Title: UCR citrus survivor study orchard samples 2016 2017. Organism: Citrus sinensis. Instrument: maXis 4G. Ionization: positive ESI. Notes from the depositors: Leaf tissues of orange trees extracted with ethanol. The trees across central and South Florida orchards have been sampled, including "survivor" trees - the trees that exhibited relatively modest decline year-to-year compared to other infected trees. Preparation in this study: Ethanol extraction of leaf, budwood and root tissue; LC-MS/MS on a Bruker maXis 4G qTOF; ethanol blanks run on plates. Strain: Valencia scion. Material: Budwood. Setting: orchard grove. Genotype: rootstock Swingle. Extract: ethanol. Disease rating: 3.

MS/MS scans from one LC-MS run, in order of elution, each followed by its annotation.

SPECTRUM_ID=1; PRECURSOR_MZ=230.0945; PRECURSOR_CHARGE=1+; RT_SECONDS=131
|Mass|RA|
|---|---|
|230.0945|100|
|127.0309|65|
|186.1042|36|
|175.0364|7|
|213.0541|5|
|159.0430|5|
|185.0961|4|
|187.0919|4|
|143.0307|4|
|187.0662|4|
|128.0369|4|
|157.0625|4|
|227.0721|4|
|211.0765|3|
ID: The ion is C9H16N3O2S+. Estimated probability 1.00.
Annotated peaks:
  127.0309 = C5H7N2S+ loss of C4H9NO2
  186.1042 = C8H16N3S+ loss of CO2
  230.0945 = C9H16N3O2S+ precursor

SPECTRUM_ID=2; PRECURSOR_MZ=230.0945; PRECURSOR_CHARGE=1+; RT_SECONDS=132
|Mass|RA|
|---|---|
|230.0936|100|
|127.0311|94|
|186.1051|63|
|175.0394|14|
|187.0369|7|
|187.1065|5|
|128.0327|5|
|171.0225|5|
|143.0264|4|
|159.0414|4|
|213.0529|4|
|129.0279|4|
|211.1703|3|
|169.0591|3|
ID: The ion is C9H16N3O2S+. Class: Carboxylic acids and derivatives. Estimated probability 1.00.
Annotated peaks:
  127.0311 = C5H7N2S+ loss of C4H9NO2
  143.0264 = C5H7N2OS+ loss of C4H9NO
  171.0225 = C6H7N2O2S+ loss of C3H9N
  186.1051 = C8H16N3S+ loss of CO2
  230.0936 = C9H16N3O2S+ precursor

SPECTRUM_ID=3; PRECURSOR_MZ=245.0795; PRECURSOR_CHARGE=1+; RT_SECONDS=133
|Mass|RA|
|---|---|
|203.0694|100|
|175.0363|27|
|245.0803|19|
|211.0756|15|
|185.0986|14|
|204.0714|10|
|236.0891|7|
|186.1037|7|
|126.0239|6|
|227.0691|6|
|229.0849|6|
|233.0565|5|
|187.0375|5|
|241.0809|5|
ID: The ion is C14H13O4+. Estimated probability 1.00.
Chance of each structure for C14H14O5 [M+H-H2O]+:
  Khellactone, CC1(C)Oc2ccc3ccc(=O)oc3c2C(O)C1O, p=30%
  CC1(C)Oc2c(ccc3ccc(=O)oc23)C(O)C1O, p=6%
  other, p=64%
Annotated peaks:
  175.0363 = C10H7O3+ loss of C4H6O
  187.0375 = C11H7O3+ loss of C3H6O
  203.0694 = C12H11O3+ loss of C2H2O
  227.0691 = C14H11O3+ loss of H2O
  245.0803 = C14H13O4+ precursor

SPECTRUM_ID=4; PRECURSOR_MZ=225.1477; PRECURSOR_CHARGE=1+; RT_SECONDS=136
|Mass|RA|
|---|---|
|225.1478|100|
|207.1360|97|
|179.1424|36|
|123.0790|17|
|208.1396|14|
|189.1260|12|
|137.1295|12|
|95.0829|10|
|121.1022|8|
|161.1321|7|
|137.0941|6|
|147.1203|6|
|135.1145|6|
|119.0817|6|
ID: The ion is C13H21O3+. Estimated probability 1.00.
Annotated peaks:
  123.0790 = C8H11O+ loss of C5H10O2
  135.1145 = C10H15+ loss of C3H6O3
  137.0941 = C9H13O+ loss of C4H8O2
  161.1321 = C12H17+ loss of CH2O2 + H2O
  179.1424 = C12H19O+ loss of CH2O2
  189.1260 = C13H17O+ loss of 2 H2O
  207.1360 = C13H19O2+ loss of H2O
  225.1478 = C13H21O3+ precursor

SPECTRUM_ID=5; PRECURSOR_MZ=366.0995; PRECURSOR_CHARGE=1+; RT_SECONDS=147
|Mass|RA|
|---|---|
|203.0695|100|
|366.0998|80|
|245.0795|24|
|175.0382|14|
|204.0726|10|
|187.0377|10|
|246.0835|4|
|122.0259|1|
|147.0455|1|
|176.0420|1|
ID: The ion is C17H20NO6S+. Estimated probability 0.98.
Annotated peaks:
  175.0382 = C10H7O3+ loss of C7H13NO3S
  187.0377 = C11H7O3+ loss of C6H13NO3S
  203.0695 = C12H11O3+ loss of C5H9NO3S
  245.0795 = C14H13O4+ loss of C3H7NO2S
  366.0998 = C17H20NO6S+ precursor

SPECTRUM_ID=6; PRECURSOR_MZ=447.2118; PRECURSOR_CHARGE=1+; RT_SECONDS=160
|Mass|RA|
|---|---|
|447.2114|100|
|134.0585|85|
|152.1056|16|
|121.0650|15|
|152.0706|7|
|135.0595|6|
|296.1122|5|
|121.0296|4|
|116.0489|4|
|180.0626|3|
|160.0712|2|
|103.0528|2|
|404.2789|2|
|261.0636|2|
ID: Ion C23H31N2O7+, likely [M+H]+ of C23H30N2O7; structure open. Class: Benzene and substituted derivatives. Estimated probability 0.96.
Chance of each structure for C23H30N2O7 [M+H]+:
  CNCCc1ccc(OC2OC(COC(=O)c3ccccc3NC)C(O)C(O)C2O)cc1 (in silico), p=18%
  other, p=82%
Annotated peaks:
  116.0489 = C8H6N+
  121.0650 = C8H9O+
  134.0585 = C8H8NO+
  152.0706 = C8H10NO2+
  152.1056 = C9H14NO+
  296.1122 = C14H18NO6+ loss of C9H13NO
  447.2114 = C23H31N2O7+ precursor

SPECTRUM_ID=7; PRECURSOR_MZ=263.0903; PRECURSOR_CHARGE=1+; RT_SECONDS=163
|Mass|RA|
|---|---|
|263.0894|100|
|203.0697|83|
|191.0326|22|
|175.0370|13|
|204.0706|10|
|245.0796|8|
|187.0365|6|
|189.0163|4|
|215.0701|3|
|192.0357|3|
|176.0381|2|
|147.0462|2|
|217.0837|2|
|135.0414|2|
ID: The ion is C14H15O5+. Estimated probability 1.00.
Annotated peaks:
  175.0370 = C10H7O3+ loss of C4H8O2
  187.0365 = C11H7O3+ loss of C3H8O2
  191.0326 = C10H7O4+ loss of C4H8O
  203.0697 = C12H11O3+ loss of C2H4O2
  245.0796 = C14H13O4+ loss of H2O
  263.0894 = C14H15O5+ precursor

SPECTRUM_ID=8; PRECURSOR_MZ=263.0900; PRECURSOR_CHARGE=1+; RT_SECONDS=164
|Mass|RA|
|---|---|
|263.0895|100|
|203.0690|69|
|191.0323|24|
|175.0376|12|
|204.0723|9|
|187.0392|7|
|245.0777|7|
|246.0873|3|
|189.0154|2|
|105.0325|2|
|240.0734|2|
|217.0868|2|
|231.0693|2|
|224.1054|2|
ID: The ion is C14H15O5+. Estimated probability 1.00.
Annotated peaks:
  175.0376 = C10H7O3+ loss of C4H8O2
  187.0392 = C11H7O3+ loss of C3H8O2
  191.0323 = C10H7O4+ loss of C4H8O
  203.0690 = C12H11O3+ loss of C2H4O2
  245.0777 = C14H13O4+ loss of H2O
  263.0895 = C14H15O5+ precursor

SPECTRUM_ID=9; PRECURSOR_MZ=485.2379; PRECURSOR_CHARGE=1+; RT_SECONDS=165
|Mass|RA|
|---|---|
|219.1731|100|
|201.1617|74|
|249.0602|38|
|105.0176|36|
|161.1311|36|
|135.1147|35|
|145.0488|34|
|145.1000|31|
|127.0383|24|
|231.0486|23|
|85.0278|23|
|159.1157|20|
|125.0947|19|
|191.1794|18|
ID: The ion is C24H37O10+. Estimated probability 0.99.
Annotated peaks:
  85.0278 = C4H5O2+
  105.0176 = C3H5O4+
  125.0947 = C8H13O+
  127.0383 = C6H7O3+
  135.1147 = C10H15+
  145.0488 = C6H9O4+
  145.1000 = C11H13+
  159.1157 = C12H15+
  161.1311 = C12H17+
  191.1794 = C14H23+
  201.1617 = C15H21+
  219.1731 = C15H23O+
  231.0486 = C9H11O7+
  249.0602 = C9H13O8+

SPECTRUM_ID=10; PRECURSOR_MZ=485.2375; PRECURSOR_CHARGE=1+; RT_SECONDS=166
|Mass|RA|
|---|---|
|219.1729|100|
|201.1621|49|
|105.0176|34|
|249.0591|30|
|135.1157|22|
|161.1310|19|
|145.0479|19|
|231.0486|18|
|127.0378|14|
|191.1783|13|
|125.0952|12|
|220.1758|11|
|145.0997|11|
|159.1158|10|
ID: The ion is C24H37O10+. Estimated probability 0.99.
Annotated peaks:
  105.0176 = C3H5O4+
  125.0952 = C8H13O+
  127.0378 = C6H7O3+
  135.1157 = C10H15+
  145.0479 = C6H9O4+
  145.0997 = C11H13+
  159.1158 = C12H15+
  161.1310 = C12H17+
  191.1783 = C14H23+
  201.1621 = C15H21+
  219.1729 = C15H23O+
  231.0486 = C9H11O7+
  249.0591 = C9H13O8+

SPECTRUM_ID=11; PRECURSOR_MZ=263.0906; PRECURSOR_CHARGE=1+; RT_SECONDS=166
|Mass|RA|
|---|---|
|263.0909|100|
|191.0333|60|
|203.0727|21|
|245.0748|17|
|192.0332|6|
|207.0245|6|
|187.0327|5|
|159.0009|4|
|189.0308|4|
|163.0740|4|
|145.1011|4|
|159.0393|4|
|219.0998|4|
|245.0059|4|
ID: Ion C14H15O5+, likely [M+H]+ of C14H14O5; structure open. Estimated probability 0.92.
Chance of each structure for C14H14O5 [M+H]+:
  Khellactone, CC1(C)Oc2ccc3ccc(=O)oc3c2C(O)C1O, p=21%
  CC1(C)Oc2cc3oc(=O)ccc3cc2C(O)C1O, p=5%
  CC1(C)Oc2ccc3c(=O)ccoc3c2C(O)C1O, p=4%
  other, p=70%
Annotated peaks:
  145.1011 = C11H13+ loss of C3H2O5
  163.0740 = C10H11O2+ loss of C4H4O3
  191.0333 = C10H7O4+ loss of C4H8O
  219.0998 = C13H15O3+ loss of CO2
  263.0909 = C14H15O5+ precursor

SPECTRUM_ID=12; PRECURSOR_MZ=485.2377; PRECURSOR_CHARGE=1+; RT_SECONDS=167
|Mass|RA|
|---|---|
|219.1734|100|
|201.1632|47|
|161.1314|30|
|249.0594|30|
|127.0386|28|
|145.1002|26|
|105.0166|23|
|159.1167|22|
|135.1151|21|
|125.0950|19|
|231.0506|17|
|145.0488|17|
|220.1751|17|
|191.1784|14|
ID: The ion is C24H37O10+. Estimated probability 0.99.
Annotated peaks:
  105.0166 = C3H5O4+
  125.0950 = C8H13O+
  127.0386 = C6H7O3+
  135.1151 = C10H15+
  145.0488 = C6H9O4+
  145.1002 = C11H13+
  159.1167 = C12H15+
  161.1314 = C12H17+
  191.1784 = C14H23+
  201.1632 = C15H21+
  219.1734 = C15H23O+
  231.0506 = C9H11O7+
  249.0594 = C9H13O8+

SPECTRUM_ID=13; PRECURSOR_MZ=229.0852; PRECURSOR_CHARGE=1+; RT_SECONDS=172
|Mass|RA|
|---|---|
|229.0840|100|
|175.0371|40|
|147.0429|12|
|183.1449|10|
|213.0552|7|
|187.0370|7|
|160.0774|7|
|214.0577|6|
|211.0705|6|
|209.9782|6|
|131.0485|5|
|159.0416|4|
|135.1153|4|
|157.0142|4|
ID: The ion is C14H13O3+. Estimated probability 0.99.
Chance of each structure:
  Marmesin, CC(C)(O)C1Cc2cc3ccc(=O)oc3cc2O1 as [M+H-H2O]+, p=30%
  Aegelinol, CC1(C)Oc2cc3oc(=O)ccc3cc2CC1O as [M+H-H2O]+, p=6%
  CC1(C)Oc2ccc3ccc(=O)oc3c2CC1O as [M+H-H2O]+, p=4%
  2-prop-1-en-2-yl-2,3-dihydrofuro[2,3-g]chromen-6-one, C=C(C)C1Cc2cc3oc(=O)ccc3cc2O1 as [M+H]+, p=4%
  other, p=56%
Annotated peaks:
  131.0485 = C9H7O+ loss of C5H6O2
  147.0429 = C9H7O2+ loss of C5H6O
  175.0371 = C10H7O3+ loss of C4H6
  187.0370 = C11H7O3+ loss of C3H6
  213.0552 = C13H9O3+ loss of CH4
  229.0840 = C14H13O3+ precursor

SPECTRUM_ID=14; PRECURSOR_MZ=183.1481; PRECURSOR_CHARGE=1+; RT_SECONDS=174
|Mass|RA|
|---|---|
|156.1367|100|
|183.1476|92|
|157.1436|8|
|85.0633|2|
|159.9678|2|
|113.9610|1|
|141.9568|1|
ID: Ion C10H19N2O+, likely [M+H]+ of C10H18N2O; structure open. Estimated probability 0.99.
Annotated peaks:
  156.1367 = C9H18NO+ loss of HCN
  183.1476 = C10H19N2O+ precursor

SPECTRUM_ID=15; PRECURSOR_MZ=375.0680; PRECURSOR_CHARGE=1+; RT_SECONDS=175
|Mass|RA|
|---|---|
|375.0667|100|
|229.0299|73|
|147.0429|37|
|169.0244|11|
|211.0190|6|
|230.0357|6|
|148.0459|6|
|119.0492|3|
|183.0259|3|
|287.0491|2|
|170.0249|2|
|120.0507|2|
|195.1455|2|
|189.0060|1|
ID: Ion C16H16NaO9+, likely [M+Na]+ of C16H16O9; structure open. Estimated probability 0.97.
Chance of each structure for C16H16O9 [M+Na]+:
  COC(=O)C(CC(=O)O)C(OC(=O)C=Cc1ccc(O)cc1)C(=O)O (in silico), p=10%
  COC(=O)CC(C(=O)O)C(OC(=O)C=Cc1ccc(O)cc1)C(=O)O, p=9%
  other, p=81%
Annotated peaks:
  119.0492 = C8H7O+
  147.0429 = C9H7O2+
  169.0244 = C9H6NaO2+
  211.0190 = C7H8NaO6+ loss of C9H8O3
  229.0299 = C7H10NaO7+ loss of C9H6O2
  375.0667 = C16H16NaO9+ precursor

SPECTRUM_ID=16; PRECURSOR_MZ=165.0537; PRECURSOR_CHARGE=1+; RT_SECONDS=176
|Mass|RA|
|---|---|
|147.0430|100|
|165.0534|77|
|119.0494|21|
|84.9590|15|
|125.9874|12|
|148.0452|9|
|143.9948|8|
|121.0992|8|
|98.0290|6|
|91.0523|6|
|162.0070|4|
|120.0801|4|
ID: The ion is C9H9O3+. Class: Cinnamic acids and derivatives. Estimated probability 1.00.
Annotated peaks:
  91.0523 = C7H7+ loss of C2H2O3
  119.0494 = C8H7O+ loss of CH2O2
  147.0430 = C9H7O2+ loss of H2O
  165.0534 = C9H9O3+ precursor

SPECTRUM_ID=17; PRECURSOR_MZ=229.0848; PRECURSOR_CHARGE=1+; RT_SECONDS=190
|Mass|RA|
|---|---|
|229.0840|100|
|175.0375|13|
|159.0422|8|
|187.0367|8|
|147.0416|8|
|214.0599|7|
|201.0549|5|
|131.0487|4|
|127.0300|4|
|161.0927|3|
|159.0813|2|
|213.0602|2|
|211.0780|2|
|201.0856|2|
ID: The ion is C14H13O3+. Estimated probability 0.95.
Annotated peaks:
  131.0487 = C9H7O+ loss of C5H6O2
  159.0422 = C10H7O2+ loss of C4H6O
  175.0375 = C10H7O3+ loss of C4H6
  187.0367 = C11H7O3+ loss of C3H6
  201.0549 = C12H9O3+ loss of C2H4
  229.0840 = C14H13O3+ precursor

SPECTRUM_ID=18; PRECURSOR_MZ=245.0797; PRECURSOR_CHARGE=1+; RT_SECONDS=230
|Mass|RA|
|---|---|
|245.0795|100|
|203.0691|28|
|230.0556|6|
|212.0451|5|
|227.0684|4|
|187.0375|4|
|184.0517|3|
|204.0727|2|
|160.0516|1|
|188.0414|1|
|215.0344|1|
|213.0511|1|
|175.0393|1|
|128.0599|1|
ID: Ion C14H13O4+, likely [M+H]+ of C14H12O4; structure open. Estimated probability 0.98.
Chance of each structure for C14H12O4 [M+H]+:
  7-methoxy-8-[(E)-3-oxobut-1-enyl]chromen-2-one, COc1ccc2ccc(=O)oc2c1C=CC(C)=O, p=12%
  Suberenone, COc1cc2oc(=O)ccc2cc1C=CC(C)=O, p=7%
  other, p=81%
Annotated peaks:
  187.0375 = C11H7O3+ loss of C3H6O
  203.0691 = C12H11O3+ loss of C2H2O
  215.0344 = C12H7O4+ loss of C2H6
  227.0684 = C14H11O3+ loss of H2O
  245.0795 = C14H13O4+ precursor

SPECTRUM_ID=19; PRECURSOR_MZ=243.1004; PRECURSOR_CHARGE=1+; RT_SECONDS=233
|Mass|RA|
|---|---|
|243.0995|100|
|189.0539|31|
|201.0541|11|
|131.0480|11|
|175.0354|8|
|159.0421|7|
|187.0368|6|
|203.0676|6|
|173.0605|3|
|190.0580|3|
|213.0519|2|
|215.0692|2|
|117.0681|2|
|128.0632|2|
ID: The ion is C15H15O3+. Estimated probability 1.00.
Annotated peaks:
  117.0681 = C9H9+ loss of C6H6O3
  131.0480 = C9H7O+ loss of C6H8O2
  159.0421 = C10H7O2+ loss of C5H8O
  187.0368 = C11H7O3+ loss of C4H8
  189.0539 = C11H9O3+ loss of C4H6
  201.0541 = C12H9O3+ loss of C3H6
  203.0676 = C12H11O3+ loss of C3H4
  213.0519 = C13H9O3+ loss of C2H6
  215.0692 = C13H11O3+ loss of C2H4
  243.0995 = C15H15O3+ precursor

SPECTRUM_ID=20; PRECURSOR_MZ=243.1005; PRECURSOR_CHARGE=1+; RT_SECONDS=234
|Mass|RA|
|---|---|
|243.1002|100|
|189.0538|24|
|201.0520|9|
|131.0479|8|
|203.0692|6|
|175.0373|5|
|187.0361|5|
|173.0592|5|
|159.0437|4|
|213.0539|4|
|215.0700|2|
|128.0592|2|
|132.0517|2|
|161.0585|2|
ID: The ion is C15H15O3+. Estimated probability 1.00.
Annotated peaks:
  131.0479 = C9H7O+ loss of C6H8O2
  159.0437 = C10H7O2+ loss of C5H8O
  161.0585 = C10H9O2+ loss of C5H6O
  173.0592 = C11H9O2+ loss of C4H6O
  175.0373 = C10H7O3+ loss of C5H8
  187.0361 = C11H7O3+ loss of C4H8
  189.0538 = C11H9O3+ loss of C4H6
  201.0520 = C12H9O3+ loss of C3H6
  203.0692 = C12H11O3+ loss of C3H4
  213.0539 = C13H9O3+ loss of C2H6
  215.0700 = C13H11O3+ loss of C2H4
  243.1002 = C15H15O3+ precursor

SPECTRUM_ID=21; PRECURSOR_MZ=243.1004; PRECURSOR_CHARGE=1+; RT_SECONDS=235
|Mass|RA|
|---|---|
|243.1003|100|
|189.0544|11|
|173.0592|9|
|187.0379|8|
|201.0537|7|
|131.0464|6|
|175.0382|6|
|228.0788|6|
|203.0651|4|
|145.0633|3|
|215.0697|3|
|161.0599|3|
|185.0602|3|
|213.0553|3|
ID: The ion is C15H15O3+. Class: Coumarins and derivatives. Estimated probability 1.00.
Annotated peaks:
  145.0633 = C10H9O+ loss of C5H6O2
  161.0599 = C10H9O2+ loss of C5H6O
  173.0592 = C11H9O2+ loss of C4H6O
  175.0382 = C10H7O3+ loss of C5H8
  185.0602 = C12H9O2+ loss of C3H6O
  187.0379 = C11H7O3+ loss of C4H8
  189.0544 = C11H9O3+ loss of C4H6
  201.0537 = C12H9O3+ loss of C3H6
  215.0697 = C13H11O3+ loss of C2H4
  243.1003 = C15H15O3+ precursor

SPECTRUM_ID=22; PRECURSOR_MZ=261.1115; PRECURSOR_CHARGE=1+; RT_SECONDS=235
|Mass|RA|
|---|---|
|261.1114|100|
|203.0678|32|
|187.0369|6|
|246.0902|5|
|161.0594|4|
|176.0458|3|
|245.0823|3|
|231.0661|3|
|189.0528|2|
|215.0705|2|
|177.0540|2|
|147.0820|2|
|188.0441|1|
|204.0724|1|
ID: The ion is C15H17O4+. Estimated probability 1.00.
Annotated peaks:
  161.0594 = C10H9O2+ loss of C5H8O2
  177.0540 = C10H9O3+ loss of C5H8O
  187.0369 = C11H7O3+ loss of C4H10O
  189.0528 = C11H9O3+ loss of C4H8O
  203.0678 = C12H11O3+ loss of C3H6O
  215.0705 = C13H11O3+ loss of C2H6O
  261.1114 = C15H17O4+ precursor

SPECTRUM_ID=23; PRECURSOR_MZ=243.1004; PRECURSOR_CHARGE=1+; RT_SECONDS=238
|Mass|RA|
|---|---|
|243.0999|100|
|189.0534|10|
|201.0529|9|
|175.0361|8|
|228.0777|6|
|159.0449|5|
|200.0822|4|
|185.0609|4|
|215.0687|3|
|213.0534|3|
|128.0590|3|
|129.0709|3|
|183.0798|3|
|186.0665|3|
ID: The ion is C15H15O3+. Class: Coumarins and derivatives. Estimated probability 0.99.
Chance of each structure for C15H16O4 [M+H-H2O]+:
  Micromarin F, COc1ccc2ccc(=O)oc2c1CC=C(C)CO, p=6%
  8-(1-hydroxy-3-methylbut-2-en-2-yl)-7-methoxychromen-2-one, COc1ccc2ccc(=O)oc2c1C(CO)=C(C)C, p=4%
  other, p=90%
Annotated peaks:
  183.0798 = C13H11O+ loss of C2H4O2
  189.0534 = C11H9O3+ loss of C4H6
  201.0529 = C12H9O3+ loss of C3H6
  213.0534 = C13H9O3+ loss of C2H6
  215.0687 = C13H11O3+ loss of C2H4
  243.0999 = C15H15O3+ precursor

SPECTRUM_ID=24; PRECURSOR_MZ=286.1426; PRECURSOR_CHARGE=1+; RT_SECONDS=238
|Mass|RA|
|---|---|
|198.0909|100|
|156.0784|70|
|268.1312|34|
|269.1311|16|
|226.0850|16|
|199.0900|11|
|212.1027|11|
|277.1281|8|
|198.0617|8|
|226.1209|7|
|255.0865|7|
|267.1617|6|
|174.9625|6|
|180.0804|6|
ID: Ion C17H20NO3+, likely [M+H]+ of C17H19NO3; structure open. Estimated probability 0.76.
Annotated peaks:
  156.0784 = C11H10N+ loss of C6H10O3
  180.0804 = C13H10N+ loss of C4H10O3
  198.0909 = C13H12NO+ loss of C4H8O2
  226.0850 = C14H12NO2+ loss of C3H8O
  226.1209 = C15H16NO+ loss of C2H4O2
  268.1312 = C17H18NO2+ loss of H2O

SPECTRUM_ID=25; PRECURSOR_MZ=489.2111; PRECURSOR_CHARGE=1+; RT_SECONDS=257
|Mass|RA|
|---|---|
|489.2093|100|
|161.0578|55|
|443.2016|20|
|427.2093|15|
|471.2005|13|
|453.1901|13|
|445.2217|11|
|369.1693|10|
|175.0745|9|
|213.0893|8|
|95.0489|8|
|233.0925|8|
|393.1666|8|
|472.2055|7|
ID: Ion C26H33O9+, likely [M+H]+ of C26H32O9; structure open. Estimated probability 0.98.
Annotated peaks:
  95.0489 = C6H7O+
  161.0578 = C10H9O2+
  175.0745 = C11H11O2+
  213.0893 = C14H13O2+
  233.0925 = C17H13O+
  369.1693 = C22H25O5+ loss of C4H8O4
  393.1666 = C24H25O5+ loss of C2H8O4
  427.2093 = C25H31O6+ loss of CH2O3
  443.2016 = C25H31O7+ loss of CH2O2
  445.2217 = C25H33O7+ loss of CO2
  453.1901 = C26H29O7+ loss of 2 H2O
  471.2005 = C26H31O8+ loss of H2O
  489.2093 = C26H33O9+ precursor

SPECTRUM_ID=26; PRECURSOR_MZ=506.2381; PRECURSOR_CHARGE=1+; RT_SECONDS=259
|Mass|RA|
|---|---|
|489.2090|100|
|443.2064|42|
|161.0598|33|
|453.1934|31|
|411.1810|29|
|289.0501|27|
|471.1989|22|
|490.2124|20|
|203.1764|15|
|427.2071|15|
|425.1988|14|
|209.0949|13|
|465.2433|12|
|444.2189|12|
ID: The ion is C26H36NO9+. Estimated probability 1.00.
Annotated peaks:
  161.0598 = C10H9O2+
  203.1764 = C15H23+
  209.0949 = C15H13O+
  411.1810 = C24H27O6+ loss of C2H9NO3
  427.2071 = C25H31O6+ loss of CH5NO3
  443.2064 = C25H31O7+ loss of CH5NO2
  471.1989 = C26H31O8+ loss of H2O + NH3
  489.2090 = C26H33O9+ loss of NH3

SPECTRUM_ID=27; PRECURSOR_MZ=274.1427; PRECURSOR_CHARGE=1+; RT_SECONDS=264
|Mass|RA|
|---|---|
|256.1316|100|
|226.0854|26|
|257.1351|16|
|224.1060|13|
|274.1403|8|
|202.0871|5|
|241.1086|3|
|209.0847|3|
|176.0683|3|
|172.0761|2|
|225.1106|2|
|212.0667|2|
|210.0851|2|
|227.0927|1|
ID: Ion C16H20NO3+, likely [M+H]+ of C16H19NO3; structure open. Class: Quinolines and derivatives. Estimated probability 1.00.
Chance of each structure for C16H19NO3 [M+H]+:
  COc1c(C=CC(C)(C)O)c(=O)n(C)c2ccccc12, p=45%
  other, p=55%
Annotated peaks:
  224.1060 = C15H14NO+ loss of CH6O2
  226.0854 = C14H12NO2+ loss of C2H8O
  256.1316 = C16H18NO2+ loss of H2O
  274.1403 = C16H20NO3+ precursor

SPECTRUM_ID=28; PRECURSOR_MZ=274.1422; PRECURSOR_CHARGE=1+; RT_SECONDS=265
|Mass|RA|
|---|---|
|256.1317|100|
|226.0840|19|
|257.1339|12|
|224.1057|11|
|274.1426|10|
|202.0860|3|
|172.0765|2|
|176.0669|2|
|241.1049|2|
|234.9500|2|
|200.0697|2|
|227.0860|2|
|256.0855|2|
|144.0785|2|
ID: Ion C16H20NO3+, likely [M+H]+ of C16H19NO3; structure open. Estimated probability 1.00.
Chance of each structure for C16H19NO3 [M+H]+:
  COc1c(C=CC(C)(C)O)c(=O)n(C)c2ccccc12, p=45%
  other, p=55%
Annotated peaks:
  224.1057 = C15H14NO+ loss of CH6O2
  226.0840 = C14H12NO2+ loss of C2H8O
  256.1317 = C16H18NO2+ loss of H2O
  274.1426 = C16H20NO3+ precursor

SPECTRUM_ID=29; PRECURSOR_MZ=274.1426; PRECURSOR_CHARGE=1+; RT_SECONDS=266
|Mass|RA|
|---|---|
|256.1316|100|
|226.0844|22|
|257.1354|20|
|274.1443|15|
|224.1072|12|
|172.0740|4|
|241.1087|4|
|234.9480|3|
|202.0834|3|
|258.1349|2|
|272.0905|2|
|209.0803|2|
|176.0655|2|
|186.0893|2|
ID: Ion C16H20NO3+, likely [M+H]+ of C16H19NO3; structure open. Estimated probability 0.99.
Chance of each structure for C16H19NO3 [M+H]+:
  COc1c(C=CC(C)(C)O)c(=O)n(C)c2ccccc12, p=45%
  other, p=55%
Annotated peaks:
  224.1072 = C15H14NO+ loss of CH6O2
  226.0844 = C14H12NO2+ loss of C2H8O
  256.1316 = C16H18NO2+ loss of H2O
  274.1443 = C16H20NO3+ precursor

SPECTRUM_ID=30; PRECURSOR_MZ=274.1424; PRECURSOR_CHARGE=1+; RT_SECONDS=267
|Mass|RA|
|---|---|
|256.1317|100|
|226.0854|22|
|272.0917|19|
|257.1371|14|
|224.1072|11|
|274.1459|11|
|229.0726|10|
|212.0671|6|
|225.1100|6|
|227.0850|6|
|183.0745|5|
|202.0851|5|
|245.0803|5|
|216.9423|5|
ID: Ion C16H20NO3+, likely [M+H]+ of C16H19NO3; structure open. Class: Quinolines and derivatives. Estimated probability 0.95.
Chance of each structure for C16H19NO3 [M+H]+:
  COc1c(C=CC(C)(C)O)c(=O)n(C)c2ccccc12, p=45%
  other, p=55%
Annotated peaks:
  202.0851 = C12H12NO2+ loss of C4H8O
  224.1072 = C15H14NO+ loss of CH6O2
  226.0854 = C14H12NO2+ loss of C2H8O
  256.1317 = C16H18NO2+ loss of H2O

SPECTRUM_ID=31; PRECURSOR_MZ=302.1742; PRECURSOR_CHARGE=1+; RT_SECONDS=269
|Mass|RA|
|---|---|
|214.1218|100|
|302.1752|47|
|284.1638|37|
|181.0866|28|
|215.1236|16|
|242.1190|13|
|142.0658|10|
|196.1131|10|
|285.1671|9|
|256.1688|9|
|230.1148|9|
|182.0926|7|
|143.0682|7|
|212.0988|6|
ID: Ion C18H24NO3+, likely [M+H]+ of C18H23NO3; structure open. Estimated probability 0.92.
Annotated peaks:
  143.0682 = C7H11O3+ loss of C11H13N
  214.1218 = C14H16NO+ loss of C4H8O2
  230.1148 = C14H16NO2+ loss of C4H8O
  256.1688 = C17H22NO+ loss of CH2O2
  284.1638 = C18H22NO2+ loss of H2O
  302.1752 = C18H24NO3+ precursor

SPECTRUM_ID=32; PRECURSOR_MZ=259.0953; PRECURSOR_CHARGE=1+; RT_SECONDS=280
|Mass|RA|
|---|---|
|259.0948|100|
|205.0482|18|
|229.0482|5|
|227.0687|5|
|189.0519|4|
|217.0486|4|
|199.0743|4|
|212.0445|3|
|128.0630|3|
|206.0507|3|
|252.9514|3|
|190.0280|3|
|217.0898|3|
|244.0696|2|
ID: The ion is C15H15O4+. Estimated probability 0.99.
Chance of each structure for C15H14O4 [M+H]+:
  Ptaeroxylin, CC1=CCc2c(cc3oc(C)cc(=O)c3c2O)OC1, p=10%
  other, p=90%
Annotated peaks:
  189.0519 = C11H9O3+ loss of C4H6O
  199.0743 = C13H11O2+ loss of C2H4O2
  205.0482 = C11H9O4+ loss of C4H6
  217.0486 = C12H9O4+ loss of C3H6
  227.0687 = C14H11O3+ loss of CH4O
  229.0482 = C13H9O4+ loss of C2H6
  259.0948 = C15H15O4+ precursor

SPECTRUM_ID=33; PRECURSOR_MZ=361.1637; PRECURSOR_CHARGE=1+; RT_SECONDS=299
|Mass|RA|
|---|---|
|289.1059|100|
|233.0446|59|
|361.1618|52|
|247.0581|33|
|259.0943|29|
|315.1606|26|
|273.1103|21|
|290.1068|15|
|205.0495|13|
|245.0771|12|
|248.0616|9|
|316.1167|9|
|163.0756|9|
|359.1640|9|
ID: Ion C20H25O6+, likely [M+H]+ of C20H24O6; structure open. Estimated probability 0.91.
Annotated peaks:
  163.0756 = C10H11O2+ loss of C10H14O4
  205.0495 = C11H9O4+ loss of C9H16O2
  233.0446 = C12H9O5+ loss of C8H16O
  245.0771 = C14H13O4+ loss of C6H12O2
  247.0581 = C13H11O5+ loss of C7H14O
  259.0943 = C15H15O4+ loss of C5H10O2
  273.1103 = C16H17O4+ loss of C4H8O2
  289.1059 = C16H17O5+ loss of C4H8O
  361.1618 = C20H25O6+ precursor
